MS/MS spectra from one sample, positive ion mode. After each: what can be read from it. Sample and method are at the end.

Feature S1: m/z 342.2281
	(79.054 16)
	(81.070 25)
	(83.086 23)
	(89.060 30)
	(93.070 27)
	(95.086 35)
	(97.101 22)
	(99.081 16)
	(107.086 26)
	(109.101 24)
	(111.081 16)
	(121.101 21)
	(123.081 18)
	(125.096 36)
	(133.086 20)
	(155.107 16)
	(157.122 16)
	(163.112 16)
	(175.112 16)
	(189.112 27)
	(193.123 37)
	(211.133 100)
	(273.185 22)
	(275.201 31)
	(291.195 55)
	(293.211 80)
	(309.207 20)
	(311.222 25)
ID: Ion formula C18H32NO5+; adduct and structure open. Eluted at 4.1 min.
Peak assignments: 79.054 = C6H7+; 81.070 = C6H9+; 83.086 = C6H11+; 93.070 = C7H9+; 95.086 = C7H11+; 97.101 = C7H13+; 99.081 = C6H11O+; 107.086 = C8H11+; 109.101 = C8H13+; 111.081 = C7H11O+; 121.101 = C9H13+; 123.081 = C8H11O+; 125.096 = C8H13O+; 155.107 = C9H15O2+; 157.122 = C9H17O2+; 163.112 = C11H15O+; 175.112 = C12H15O+; 189.112 = C9H17O4+; 193.123 = C12H17O2+; 211.133 = C12H19O3+

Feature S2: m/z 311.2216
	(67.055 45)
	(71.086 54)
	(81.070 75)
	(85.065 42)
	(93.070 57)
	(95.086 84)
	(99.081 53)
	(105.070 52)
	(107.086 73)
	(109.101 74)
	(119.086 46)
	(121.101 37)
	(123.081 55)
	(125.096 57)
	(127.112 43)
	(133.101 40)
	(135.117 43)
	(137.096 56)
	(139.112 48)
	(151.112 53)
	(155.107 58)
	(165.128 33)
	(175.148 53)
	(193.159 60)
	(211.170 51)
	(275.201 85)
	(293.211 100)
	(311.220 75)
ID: Unknown. Eluted at 4.1 min.

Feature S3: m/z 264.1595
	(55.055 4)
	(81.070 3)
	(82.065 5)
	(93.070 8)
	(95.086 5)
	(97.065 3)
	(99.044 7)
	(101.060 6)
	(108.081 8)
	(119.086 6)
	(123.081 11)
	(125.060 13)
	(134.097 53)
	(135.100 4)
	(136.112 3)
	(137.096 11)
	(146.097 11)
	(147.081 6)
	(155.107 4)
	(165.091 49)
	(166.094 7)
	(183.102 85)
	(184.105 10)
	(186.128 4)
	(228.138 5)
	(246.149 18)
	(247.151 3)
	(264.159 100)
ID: Ion formula C15H22NO3+; adduct and structure open. Eluted at 4.1 min.
Peak assignments: 55.055 = C4H7+; 82.065 = C5H8N+; 93.070 = C7H9+; 95.086 = C7H11+; 97.065 = C6H9O+; 99.044 = C5H7O2+; 101.060 = C5H9O2+; 108.081 = C7H10N+; 119.086 = C9H11+; 123.081 = C8H11O+; 125.060 = C7H9O2+; 134.097 = C9H12N+; 137.096 = C9H13O+; 146.097 = C10H12N+; 147.081 = C10H11O+; 155.107 = C9H15O2+; 165.091 = C10H13O2+ (loss of C5H9NO); 183.102 = C10H15O3+ (loss of C5H7N); 186.128 = C13H16N+ (loss of C2H6O3); 228.138 = C15H18NO+ (loss of 2 H2O); 246.149 = C15H20NO2+ (loss of H2O); 264.159 = C15H22NO3+ precursor

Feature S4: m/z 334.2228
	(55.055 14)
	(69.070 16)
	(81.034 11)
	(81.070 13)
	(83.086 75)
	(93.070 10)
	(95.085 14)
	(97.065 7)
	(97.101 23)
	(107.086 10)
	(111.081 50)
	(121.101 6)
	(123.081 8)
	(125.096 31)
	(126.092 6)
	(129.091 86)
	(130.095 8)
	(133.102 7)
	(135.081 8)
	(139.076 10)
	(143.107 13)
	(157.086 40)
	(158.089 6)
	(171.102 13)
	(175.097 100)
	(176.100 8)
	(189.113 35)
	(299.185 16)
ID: Ion formula C16H32NO6+; adduct and structure open. Eluted at 4.2 min.
Peak assignments: 55.055 = C4H7+; 69.070 = C5H9+; 81.034 = C5H5O+; 81.070 = C6H9+; 83.086 = C6H11+; 93.070 = C7H9+; 95.085 = C7H11+; 97.065 = C6H9O+; 97.101 = C7H13+; 107.086 = C8H11+; 111.081 = C7H11O+; 121.101 = C9H13+; 123.081 = C8H11O+; 125.096 = C8H13O+; 129.091 = C7H13O2+; 133.102 = C10H13+; 135.081 = C9H11O+; 139.076 = C8H11O2+; 143.107 = C8H15O2+; 157.086 = C8H13O3+; 171.102 = C9H15O3+; 175.097 = C8H15O4+; 189.113 = C9H17O4+; 299.185 = C16H27O5+ (loss of H2O + NH3)

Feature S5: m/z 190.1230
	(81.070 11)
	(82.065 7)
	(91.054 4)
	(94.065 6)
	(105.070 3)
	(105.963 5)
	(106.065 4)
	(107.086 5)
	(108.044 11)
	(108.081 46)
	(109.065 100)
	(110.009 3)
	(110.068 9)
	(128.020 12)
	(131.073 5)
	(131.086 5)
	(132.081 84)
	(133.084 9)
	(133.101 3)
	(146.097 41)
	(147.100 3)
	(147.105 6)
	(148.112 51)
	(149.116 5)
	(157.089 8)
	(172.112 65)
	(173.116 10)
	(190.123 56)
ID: Ion C12H16NO+, likely [M+H]+ of C12H15NO; structure open. Eluted at 4.2 min.
Peak assignments: 81.070 = C6H9+; 82.065 = C5H8N+; 94.065 = C6H8N+ (loss of C6H8O); 106.065 = C7H8N+ (loss of C5H8O); 107.086 = C8H11+ (loss of C4H5NO); 108.044 = C6H6NO+ (loss of C6H10); 108.081 = C7H10N+ (loss of C5H6O); 109.065 = C7H9O+ (loss of C5H7N); 131.086 = C10H11+ (loss of C2H5NO); 132.081 = C9H10N+ (loss of C3H6O); 146.097 = C10H12N+ (loss of C2H4O); 148.112 = C10H14N+ (loss of C2H2O); 172.112 = C12H14N+ (loss of H2O); 190.123 = C12H16NO+ precursor

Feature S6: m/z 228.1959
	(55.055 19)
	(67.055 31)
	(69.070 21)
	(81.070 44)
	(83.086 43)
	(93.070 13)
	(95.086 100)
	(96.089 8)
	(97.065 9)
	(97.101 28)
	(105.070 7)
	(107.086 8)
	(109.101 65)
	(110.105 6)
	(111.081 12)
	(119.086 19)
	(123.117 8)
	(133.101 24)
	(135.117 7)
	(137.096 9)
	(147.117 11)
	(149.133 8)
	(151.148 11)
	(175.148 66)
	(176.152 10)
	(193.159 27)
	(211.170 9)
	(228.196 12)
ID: Ion formula C13H26NO2+; adduct and structure open. Likely class: Fatty Acyls. Eluted at 4.2 min.
Peak assignments: 55.055 = C4H7+; 67.055 = C5H7+; 69.070 = C5H9+; 81.070 = C6H9+; 83.086 = C6H11+; 93.070 = C7H9+; 95.086 = C7H11+; 97.065 = C6H9O+; 97.101 = C7H13+; 105.070 = C8H9+; 107.086 = C8H11+; 109.101 = C8H13+; 111.081 = C7H11O+; 119.086 = C9H11+; 123.117 = C9H15+; 133.101 = C10H13+ (loss of C3H13NO2); 135.117 = C10H15+ (loss of C3H11NO2); 147.117 = C11H15+ (loss of C2H11NO2); 149.133 = C11H17+ (loss of C2H9NO2); 151.148 = C11H19+ (loss of C2H7NO2); 175.148 = C13H19+ (loss of 2 H2O + NH3); 193.159 = C13H21O+ (loss of H2O + NH3); 211.170 = C13H23O2+ (loss of NH3); 228.196 = C13H26NO2+ precursor

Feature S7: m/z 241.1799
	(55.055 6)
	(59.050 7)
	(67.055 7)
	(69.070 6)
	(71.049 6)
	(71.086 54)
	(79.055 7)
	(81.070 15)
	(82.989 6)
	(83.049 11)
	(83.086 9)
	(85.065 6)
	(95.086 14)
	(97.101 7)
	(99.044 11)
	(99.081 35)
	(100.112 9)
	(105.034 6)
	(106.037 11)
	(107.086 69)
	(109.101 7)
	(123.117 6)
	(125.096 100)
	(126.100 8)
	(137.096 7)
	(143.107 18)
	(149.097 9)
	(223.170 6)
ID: Ion C14H25O3+, likely [M+H]+ of C14H24O3; structure open. Eluted at 4.2 min.
Peak assignments: 55.055 = C4H7+; 59.050 = C3H7O+; 67.055 = C5H7+; 69.070 = C5H9+; 71.049 = C4H7O+; 71.086 = C5H11+; 79.055 = C6H7+; 81.070 = C6H9+; 83.049 = C5H7O+; 83.086 = C6H11+; 85.065 = C5H9O+; 95.086 = C7H11+; 97.101 = C7H13+; 99.044 = C5H7O2+; 99.081 = C6H11O+; 105.034 = C7H5O+; 107.086 = C8H11+; 109.101 = C8H13+; 123.117 = C9H15+; 125.096 = C8H13O+; 137.096 = C9H13O+; 143.107 = C8H15O2+ (loss of C6H10O); 223.170 = C14H23O2+ (loss of H2O)

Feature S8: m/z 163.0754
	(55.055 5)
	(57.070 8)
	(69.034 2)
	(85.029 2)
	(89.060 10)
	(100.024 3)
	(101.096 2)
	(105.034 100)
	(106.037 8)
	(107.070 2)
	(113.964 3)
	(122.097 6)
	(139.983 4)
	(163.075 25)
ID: Ion formula C10H11O2+; adduct and structure open. Eluted at 4.2 min.
Peak assignments: 55.055 = C4H7+; 105.034 = C7H5O+ (loss of C3H6O); 163.075 = C10H11O2+ precursor

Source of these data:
Source: Homo sapiens
Mass spectrometer: Q Exactive
Study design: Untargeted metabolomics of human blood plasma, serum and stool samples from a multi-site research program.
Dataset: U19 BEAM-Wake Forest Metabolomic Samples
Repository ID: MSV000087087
